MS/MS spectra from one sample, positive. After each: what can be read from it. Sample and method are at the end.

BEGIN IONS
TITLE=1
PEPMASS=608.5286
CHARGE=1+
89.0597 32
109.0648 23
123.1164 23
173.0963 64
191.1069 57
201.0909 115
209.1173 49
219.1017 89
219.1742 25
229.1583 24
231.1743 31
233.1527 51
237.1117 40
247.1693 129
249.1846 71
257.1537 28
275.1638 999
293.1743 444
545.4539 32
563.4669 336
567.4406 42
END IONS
Ion C37H70NO5+, likely [M+NH4]+ of C37H66O5; structure open. (p = 0.96). Eluted at 7.3 min.
Annotated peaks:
m/z 173.0963 C12H13O+
m/z 191.1069 C12H15O2+
m/z 201.0909 C13H13O2+
m/z 209.1173 C12H17O3+
m/z 219.1017 C13H15O3+
m/z 233.1527 C15H21O2+
m/z 237.1117 C13H17O4+
m/z 247.1693 C16H23O2+
m/z 249.1846 C16H25O2+
m/z 275.1638 C17H23O3+
m/z 293.1743 C17H25O4+
m/z 563.4669 C35H63O5+ (C2H7N lost)

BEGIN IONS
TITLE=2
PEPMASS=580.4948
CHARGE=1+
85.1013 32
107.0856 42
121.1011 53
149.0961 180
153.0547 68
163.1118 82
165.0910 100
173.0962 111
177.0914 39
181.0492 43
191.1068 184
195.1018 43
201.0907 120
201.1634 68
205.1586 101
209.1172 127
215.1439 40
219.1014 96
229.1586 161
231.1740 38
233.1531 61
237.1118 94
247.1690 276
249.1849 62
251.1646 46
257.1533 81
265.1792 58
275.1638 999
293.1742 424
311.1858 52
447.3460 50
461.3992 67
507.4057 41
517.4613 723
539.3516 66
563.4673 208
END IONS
Ion C35H66NO5+, likely [M+NH4]+ of C35H62O5; structure open. (p = 0.95). Eluted at 7.3 min.
Annotated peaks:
m/z 107.0856 C8H11+
m/z 121.1011 C9H13+
m/z 149.0961 C10H13O+
m/z 153.0547 C8H9O3+
m/z 163.1118 C11H15O+
m/z 165.0910 C10H13O2+
m/z 173.0962 C12H13O+
m/z 181.0492 C9H9O4+
m/z 191.1068 C12H15O2+
m/z 195.1018 C11H15O3+
m/z 201.0907 C13H13O2+
m/z 201.1634 C15H21+
m/z 205.1586 C14H21O+
m/z 209.1172 C12H17O3+
m/z 215.1439 C15H19O+
m/z 219.1014 C13H15O3+
m/z 229.1586 C16H21O+
m/z 233.1531 C15H21O2+
m/z 237.1118 C13H17O4+
m/z 247.1690 C16H23O2+
m/z 249.1849 C16H25O2+
m/z 251.1646 C15H23O3+
m/z 257.1533 C17H21O2+
m/z 265.1792 C16H25O3+
m/z 275.1638 C17H23O3+
m/z 293.1742 C17H25O4+
m/z 311.1858 C17H27O5+
m/z 461.3992 C30H53O3+
m/z 507.4057 C31H55O5+ (C4H11N lost)
m/z 517.4613 C34H61O3+ (CH5NO2 lost)
m/z 563.4673 C35H63O5+ (NH3 lost)

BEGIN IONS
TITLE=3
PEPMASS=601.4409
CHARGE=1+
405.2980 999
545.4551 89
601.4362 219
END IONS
Unknown. Eluted at 7.4 min.

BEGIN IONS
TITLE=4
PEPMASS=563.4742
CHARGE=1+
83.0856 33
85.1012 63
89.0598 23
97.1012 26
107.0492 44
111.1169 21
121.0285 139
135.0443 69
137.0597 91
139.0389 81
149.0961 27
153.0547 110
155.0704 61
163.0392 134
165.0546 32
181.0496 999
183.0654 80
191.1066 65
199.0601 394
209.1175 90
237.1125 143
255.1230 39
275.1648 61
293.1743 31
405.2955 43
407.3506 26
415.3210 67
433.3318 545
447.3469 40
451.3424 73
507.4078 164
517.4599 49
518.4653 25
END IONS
Unassigned. Eluted at 7.4 min.

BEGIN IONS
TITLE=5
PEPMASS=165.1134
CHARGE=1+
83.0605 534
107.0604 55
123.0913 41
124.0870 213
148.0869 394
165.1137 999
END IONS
Composition C8H13N4+; not identified further. (p = 1.00). Eluted at 7.5 min.
Annotated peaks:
m/z 83.0605 C4H7N2+ (C4H6N2 lost)
m/z 107.0604 C6H7N2+ (C2H6N2 lost)
m/z 123.0913 C7H11N2+ (CH2N2 lost)
m/z 124.0870 C6H10N3+ (C2H3N lost)
m/z 148.0869 C8H10N3+ (NH3 lost)
m/z 165.1137 C8H13N4+ precursor

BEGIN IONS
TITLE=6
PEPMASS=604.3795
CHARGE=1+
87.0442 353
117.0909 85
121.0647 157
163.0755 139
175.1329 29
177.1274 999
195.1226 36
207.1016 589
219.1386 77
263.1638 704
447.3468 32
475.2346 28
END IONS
Not annotated. Eluted at 7.3 min.

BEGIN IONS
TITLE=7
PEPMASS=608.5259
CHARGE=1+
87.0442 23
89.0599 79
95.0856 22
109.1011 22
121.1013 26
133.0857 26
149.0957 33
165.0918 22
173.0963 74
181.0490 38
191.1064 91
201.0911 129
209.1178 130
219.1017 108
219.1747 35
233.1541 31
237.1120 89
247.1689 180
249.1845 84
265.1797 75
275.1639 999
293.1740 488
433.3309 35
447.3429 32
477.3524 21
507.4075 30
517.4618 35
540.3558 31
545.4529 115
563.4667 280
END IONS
Ion C37H70NO5+, likely [M+NH4]+ of C37H66O5; structure open. (p = 0.95). Eluted at 7.3 min.
Annotated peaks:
m/z 173.0963 C12H13O+
m/z 191.1064 C12H15O2+
m/z 201.0911 C13H13O2+
m/z 209.1178 C12H17O3+
m/z 219.1017 C13H15O3+
m/z 237.1120 C13H17O4+
m/z 247.1689 C16H23O2+
m/z 249.1845 C16H25O2+
m/z 265.1797 C16H25O3+
m/z 275.1639 C17H23O3+
m/z 293.1740 C17H25O4+
m/z 563.4667 C35H63O5+ (C2H7N lost)

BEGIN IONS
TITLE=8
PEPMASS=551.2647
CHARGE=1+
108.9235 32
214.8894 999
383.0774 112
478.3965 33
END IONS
Unknown. Eluted at 7.4 min.

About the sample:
Source: Amycolatopsis
Acquired on: Q-Exactive
Study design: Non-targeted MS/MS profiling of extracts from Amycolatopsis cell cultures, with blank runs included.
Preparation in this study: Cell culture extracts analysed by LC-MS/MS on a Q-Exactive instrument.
Material: cell culture extract
Method: Q-Exactive LC-MS/MS
Title: Amycolatopsis Extracts
